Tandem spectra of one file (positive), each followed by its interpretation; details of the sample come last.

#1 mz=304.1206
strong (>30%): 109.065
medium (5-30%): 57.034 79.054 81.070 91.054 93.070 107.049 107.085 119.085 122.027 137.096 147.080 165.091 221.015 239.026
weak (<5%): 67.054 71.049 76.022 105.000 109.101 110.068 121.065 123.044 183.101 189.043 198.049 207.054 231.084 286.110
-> Ion C13H22NO5S+, likely [M+H]+ of C13H21NO5S; structure open. Observed at 1.7 min.
Peaks:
57.034 C3H5O+
67.054 C5H7+
79.054 C6H7+
81.070 C6H9+
91.054 C7H7+
93.070 C7H9+
107.049 C7H7O+
107.085 C8H11+
109.065 C7H9O+
119.085 C9H11+
122.027 C3H8NO2S+
137.096 C9H13O+
147.080 C10H11O+
165.091 C10H13O2+

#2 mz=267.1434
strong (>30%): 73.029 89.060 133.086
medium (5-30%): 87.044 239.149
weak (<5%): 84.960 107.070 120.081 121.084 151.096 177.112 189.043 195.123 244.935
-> Ion C11H23O7+, likely [M+H]+ of C11H22O7; structure open. Class: Carboxylic acids and derivatives. Observed at 1.7 min.
Peaks:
73.029 C3H5O2+
87.044 C4H7O2+
89.060 C4H9O2+
239.149 C10H23O6+ (CO lost)
Ranked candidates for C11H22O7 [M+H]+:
O=COCCOCCOCCOCCOCCO (in silico) 0.22
none of these 0.78

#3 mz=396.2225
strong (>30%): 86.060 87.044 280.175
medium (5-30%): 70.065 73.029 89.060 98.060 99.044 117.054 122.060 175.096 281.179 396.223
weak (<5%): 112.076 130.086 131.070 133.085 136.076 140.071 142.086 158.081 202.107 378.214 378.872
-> Tentative composition C17H34NO9+. Another ion of the same compound would help confirm this. Observed at 1.8 min.
Peaks:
70.065 C4H8N+
73.029 C3H5O2+
86.060 C4H8NO+
87.044 C4H7O2+
89.060 C4H9O2+
98.060 C5H8NO+
99.044 C5H7O2+
117.054 C5H9O3+
122.060 C7H8NO+
131.070 C6H11O3+
140.071 C7H10NO2+
175.096 C8H15O4+
280.175 C12H26NO6+
396.223 C17H34NO9+ precursor

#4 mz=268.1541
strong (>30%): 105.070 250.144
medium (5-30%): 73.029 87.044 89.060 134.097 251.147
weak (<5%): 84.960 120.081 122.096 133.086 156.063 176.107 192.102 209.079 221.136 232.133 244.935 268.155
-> Ion C14H22NO4+, likely [M+H]+ of C14H21NO4; structure open. Observed at 1.9 min.
Peaks:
73.029 C3H5O2+
87.044 C4H7O2+
105.070 C8H9+
134.097 C9H12N+
232.133 C14H18NO2+ (2 H2O lost)
250.144 C14H20NO3+ (H2O lost)
268.155 C14H22NO4+ precursor
Ranked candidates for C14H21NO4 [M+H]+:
CC1OC(O)C(NCCc2ccccc2)C(O)C1O (in silico) 0.11
2-methyl-6-(2-phenylethylamino)oxane-3,4,5-triol, CC1OC(NCCc2ccccc2)C(O)C(O)C1O 0.05
none of these 0.84

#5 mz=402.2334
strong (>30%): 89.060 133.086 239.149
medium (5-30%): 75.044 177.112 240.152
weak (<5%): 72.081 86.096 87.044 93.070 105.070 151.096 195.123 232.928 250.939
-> Ion C16H36NO10+, likely [M+NH4]+ of C16H32O10; structure open. Observed at 1.9 min.
Peaks:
75.044 C3H7O2+
89.060 C4H9O2+
177.112 C8H17O4+
239.149 C10H23O6+

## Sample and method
Organism or sample type: Homo sapiens
Mass spectrometer: Q Exactive
Study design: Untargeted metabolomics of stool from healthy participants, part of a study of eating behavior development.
Material: stool
Method: C18 RP-UHPLC, Q Exactive, positive mode
Extract: ethanol-water (9:1)
Clinical group: healthy
Dataset: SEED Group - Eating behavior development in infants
